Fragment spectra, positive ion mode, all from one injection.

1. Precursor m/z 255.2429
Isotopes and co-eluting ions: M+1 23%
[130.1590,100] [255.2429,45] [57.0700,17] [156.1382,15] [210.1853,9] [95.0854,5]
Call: Ion C15H31N2O+, likely [M+H]+ of C15H30N2O; structure open. Class: Organic carbonic acids and derivatives. Eluted at 883 s.
Possible structures for C15H30N2O [M+H]+ (probability): 1,1-dibutyl-3-cyclohexylurea, CCCCN(CCCC)C(=O)NC1CCCCC1, p=32% | 3-cyclohexyl-1,1-bis(2-methylpropyl)urea, CC(C)CN(CC(C)C)C(=O)NC1CCCCC1, p=17% | not listed, p=51%

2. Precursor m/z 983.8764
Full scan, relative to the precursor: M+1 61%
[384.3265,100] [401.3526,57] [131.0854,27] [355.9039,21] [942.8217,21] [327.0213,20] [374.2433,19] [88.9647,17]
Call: Unknown. Eluted at 884 s.

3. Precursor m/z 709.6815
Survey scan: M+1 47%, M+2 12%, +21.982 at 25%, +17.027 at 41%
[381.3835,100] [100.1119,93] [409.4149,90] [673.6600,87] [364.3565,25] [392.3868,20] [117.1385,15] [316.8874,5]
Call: Ion C44H89N2O4+, likely [M+H]+ of C44H88N2O4; structure open. Class: Fatty Acyls. Eluted at 884 s.

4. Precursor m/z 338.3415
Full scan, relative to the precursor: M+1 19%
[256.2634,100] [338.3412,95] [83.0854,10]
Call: Ion formula C22H44NO+; adduct and structure open. Eluted at 886 s.

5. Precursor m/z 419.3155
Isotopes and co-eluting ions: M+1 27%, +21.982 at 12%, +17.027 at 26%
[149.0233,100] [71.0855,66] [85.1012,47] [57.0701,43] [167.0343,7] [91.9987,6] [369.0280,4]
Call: C26H43O4+ fits the precursor and fragments; [M+H]+ of C26H42O4. Structure not assigned. Eluted at 886 s.

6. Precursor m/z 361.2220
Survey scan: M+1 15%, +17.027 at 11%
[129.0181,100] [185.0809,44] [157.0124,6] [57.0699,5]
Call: Tributyl citrate, C18H32O7, [M+H]+, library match (level 2). SMILES CCCCOC(=O)C(O)(CC(=O)OCCCC)CC(=O)OCCCC. Compound class: Organic acids and derivatives / Carboxylic acids and derivatives. Eluted at 888 s.

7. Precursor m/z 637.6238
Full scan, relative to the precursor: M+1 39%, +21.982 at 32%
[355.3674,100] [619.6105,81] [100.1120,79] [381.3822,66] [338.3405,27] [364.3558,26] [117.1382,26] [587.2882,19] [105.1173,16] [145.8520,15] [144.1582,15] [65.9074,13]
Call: Ion C40H81N2O3+, likely [M+H]+ of C40H80N2O3; structure open. Class: Fatty Acyls. Eluted at 889 s.

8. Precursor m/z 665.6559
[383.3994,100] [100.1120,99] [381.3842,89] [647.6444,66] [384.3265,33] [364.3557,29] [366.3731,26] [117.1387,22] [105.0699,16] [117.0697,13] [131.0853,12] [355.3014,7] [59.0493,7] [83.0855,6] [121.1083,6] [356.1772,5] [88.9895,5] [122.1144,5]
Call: Ion C42H85N2O3+, likely [M+H]+ of C42H84N2O3; structure open. Class: Fatty Acyls. Eluted at 890 s.
Possible structures for C42H84N2O3 [M+H]+ (probability): CCCCCCCCCCCCCCCCCC(=O)NCCCCCCNC(=O)CCCCCCCCCCC(O)CCCCCC (in silico), p=18% | CCCCCCCCCCCCCCCCCC(=O)NCCCCCCNC(=O)CC(O)CCCCCCCCCCCCCCC (in silico), p=3% | not listed, p=79%

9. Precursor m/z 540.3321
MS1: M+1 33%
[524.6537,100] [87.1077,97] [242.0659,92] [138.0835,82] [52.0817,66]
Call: Unassigned. Eluted at 890 s.

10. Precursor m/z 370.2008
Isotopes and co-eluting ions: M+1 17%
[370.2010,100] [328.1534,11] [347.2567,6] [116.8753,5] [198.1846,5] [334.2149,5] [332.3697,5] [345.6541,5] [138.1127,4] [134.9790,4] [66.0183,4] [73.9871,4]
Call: No confident match or formula. Eluted at 890 s.

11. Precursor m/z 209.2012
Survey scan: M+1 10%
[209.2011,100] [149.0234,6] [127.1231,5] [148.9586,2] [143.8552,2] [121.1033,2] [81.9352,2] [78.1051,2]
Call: No annotation. Eluted at 890 s.

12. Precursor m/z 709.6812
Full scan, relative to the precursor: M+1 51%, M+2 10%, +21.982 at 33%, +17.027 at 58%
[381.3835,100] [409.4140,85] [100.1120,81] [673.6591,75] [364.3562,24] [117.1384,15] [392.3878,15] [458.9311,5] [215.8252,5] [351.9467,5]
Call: Ion C44H89N2O4+, likely [M+H]+ of C44H88N2O4; structure open. Class: Fatty Acyls. Eluted at 891 s.

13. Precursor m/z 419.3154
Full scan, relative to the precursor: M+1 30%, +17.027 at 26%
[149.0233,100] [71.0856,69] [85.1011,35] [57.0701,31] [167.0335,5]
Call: Formula C26H42O4 ([M+H]+), rings plus double bonds: 6. No structure assigned. Eluted at 893 s.

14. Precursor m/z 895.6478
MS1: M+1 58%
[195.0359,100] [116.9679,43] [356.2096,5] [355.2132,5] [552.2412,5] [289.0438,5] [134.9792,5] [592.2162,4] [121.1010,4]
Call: Unknown. Eluted at 893 s.

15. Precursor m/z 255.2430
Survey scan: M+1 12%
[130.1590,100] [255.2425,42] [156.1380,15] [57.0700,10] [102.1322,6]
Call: Ion C15H31N2O+, likely [M+H]+ of C15H30N2O; structure open. Class: Organic carbonic acids and derivatives. Eluted at 893 s.
Possible structures for C15H30N2O [M+H]+ (probability): 1,1-dibutyl-3-cyclohexylurea, CCCCN(CCCC)C(=O)NC1CCCCC1, p=32% | 3-cyclohexyl-1,1-bis(2-methylpropyl)urea, CC(C)CN(CC(C)C)C(=O)NC1CCCCC1, p=17% | not listed, p=51%

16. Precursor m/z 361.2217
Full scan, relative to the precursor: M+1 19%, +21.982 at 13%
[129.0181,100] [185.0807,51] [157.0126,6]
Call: Tributyl citrate, C18H32O7, [M+H]+, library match (level 2). SMILES O(CCCC)C(=O)CC(O)(CC(=O)OCCCC)C(=O)OCCCC. Belongs to Organic acids and derivatives > Carboxylic acids and derivatives. Eluted at 895 s.

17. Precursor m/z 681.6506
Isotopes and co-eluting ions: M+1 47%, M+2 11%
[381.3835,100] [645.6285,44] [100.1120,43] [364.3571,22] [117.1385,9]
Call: Ion formula C42H85N2O4+; adduct and structure open. Class: Fatty Acyls. Eluted at 896 s.

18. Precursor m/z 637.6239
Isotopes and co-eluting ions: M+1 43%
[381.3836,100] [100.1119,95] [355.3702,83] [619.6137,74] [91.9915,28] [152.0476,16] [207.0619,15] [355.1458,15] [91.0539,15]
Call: Ion C40H81N2O3+, likely [M+H]+ of C40H80N2O3; structure open. Class: Fatty Acyls. Eluted at 896 s.

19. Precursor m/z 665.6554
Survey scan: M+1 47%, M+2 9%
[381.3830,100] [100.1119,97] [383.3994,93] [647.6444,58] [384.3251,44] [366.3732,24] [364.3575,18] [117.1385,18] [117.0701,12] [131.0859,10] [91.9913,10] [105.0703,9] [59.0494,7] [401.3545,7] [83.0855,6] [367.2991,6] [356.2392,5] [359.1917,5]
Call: Ion C42H85N2O3+, likely [M+H]+ of C42H84N2O3; structure open. Class: Fatty Acyls. Eluted at 896 s.
Possible structures for C42H84N2O3 [M+H]+ (probability): CCCCCCCCCCCCCCCCCC(=O)NCCCCCCNC(=O)CCCCCCCCCCC(O)CCCCCC (in silico), p=18% | CCCCCCCCCCCCCCCCCC(=O)NCCCCCCNC(=O)CC(O)CCCCCCCCCCCCCCC (in silico), p=3% | not listed, p=79%

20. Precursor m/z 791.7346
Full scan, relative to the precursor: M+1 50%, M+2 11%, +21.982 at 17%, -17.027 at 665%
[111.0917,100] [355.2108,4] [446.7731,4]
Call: No confident match or formula. Eluted at 897 s.

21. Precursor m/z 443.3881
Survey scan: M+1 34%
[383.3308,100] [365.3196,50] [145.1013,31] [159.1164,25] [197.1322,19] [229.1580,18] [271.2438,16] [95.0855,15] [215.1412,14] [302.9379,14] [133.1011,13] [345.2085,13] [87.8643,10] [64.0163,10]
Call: Ion formula C30H51O2+; adduct and structure open. Class: Steroids and steroid derivatives. Eluted at 897 s.

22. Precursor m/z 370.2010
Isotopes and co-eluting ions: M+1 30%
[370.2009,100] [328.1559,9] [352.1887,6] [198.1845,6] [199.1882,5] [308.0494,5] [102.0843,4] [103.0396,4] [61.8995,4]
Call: Unknown. Eluted at 898 s.

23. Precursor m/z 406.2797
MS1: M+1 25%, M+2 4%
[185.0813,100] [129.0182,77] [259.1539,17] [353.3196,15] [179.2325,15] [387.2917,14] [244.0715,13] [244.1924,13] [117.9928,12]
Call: Ion C20H40NO7+, likely [M+NH4]+ of C20H36O7; structure open. Class: Carboxylic acids and derivatives. Eluted at 898 s.
Possible structures for C20H36O7 [M+NH4]+ (probability): CCCCCCOC(=O)C(O)(CC(=O)OCCCC)CC(=O)OCCCC, p=28% | CCCCCCOC(=O)CC(O)(CC(=O)OCCCC)C(=O)OCCCC (in silico), p=15% | tributyl 2-ethoxypropane-1,2,3-tricarboxylate, CCCCOC(=O)CC(CC(=O)OCCCC)(OCC)C(=O)OCCCC, p=4% | not listed, p=53%

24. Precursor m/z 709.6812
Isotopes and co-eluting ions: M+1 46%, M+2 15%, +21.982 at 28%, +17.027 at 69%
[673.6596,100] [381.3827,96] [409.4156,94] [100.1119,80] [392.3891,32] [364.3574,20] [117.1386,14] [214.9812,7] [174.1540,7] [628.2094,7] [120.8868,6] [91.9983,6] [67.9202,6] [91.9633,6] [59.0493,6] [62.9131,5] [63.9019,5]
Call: Ion C44H89N2O4+, likely [M+H]+ of C44H88N2O4; structure open. Class: Fatty Acyls. Eluted at 898 s.

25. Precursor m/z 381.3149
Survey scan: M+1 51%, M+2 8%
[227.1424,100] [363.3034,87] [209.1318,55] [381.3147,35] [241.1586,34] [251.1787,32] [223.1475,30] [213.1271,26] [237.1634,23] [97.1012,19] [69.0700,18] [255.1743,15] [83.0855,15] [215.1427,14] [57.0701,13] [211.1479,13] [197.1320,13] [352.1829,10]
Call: Ion formula C27H41O+; adduct and structure open. Eluted at 899 s.

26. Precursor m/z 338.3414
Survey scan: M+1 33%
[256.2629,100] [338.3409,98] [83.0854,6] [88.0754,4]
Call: Ion formula C22H44NO+; adduct and structure open. Eluted at 899 s.

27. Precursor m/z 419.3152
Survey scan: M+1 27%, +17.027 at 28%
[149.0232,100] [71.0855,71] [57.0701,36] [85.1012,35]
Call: Formula C26H42O4 ([M+H]+), rings plus double bonds: 6. No structure assigned. Eluted at 900 s.

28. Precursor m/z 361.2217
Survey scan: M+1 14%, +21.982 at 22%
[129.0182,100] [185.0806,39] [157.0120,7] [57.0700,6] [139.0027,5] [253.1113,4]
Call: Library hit: Tributyl citrate; C18H32O7; [M+H]+; CCCCOC(=O)CC(O)(CC(=O)OCCCC)C(=O)OCCCC. Class: Organic acids and derivatives > Carboxylic acids and derivatives. Eluted at 902 s.

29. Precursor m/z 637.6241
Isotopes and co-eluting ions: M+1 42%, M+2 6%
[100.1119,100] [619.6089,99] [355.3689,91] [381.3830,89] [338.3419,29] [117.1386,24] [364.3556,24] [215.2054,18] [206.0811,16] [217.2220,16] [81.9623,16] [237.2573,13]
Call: Ion C40H81N2O3+, likely [M+H]+ of C40H80N2O3; structure open. Class: Fatty Acyls. Eluted at 903 s.

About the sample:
Source: Homo sapiens
Instrument: Thermo Q Exactive Orbitrap
Genotype: wild type
Strain: A549
Time: 24 hours
Treatment: 13C3 serine tracer
Method: reversed phase C30, positive mode
Material: lung cancer cells
Title: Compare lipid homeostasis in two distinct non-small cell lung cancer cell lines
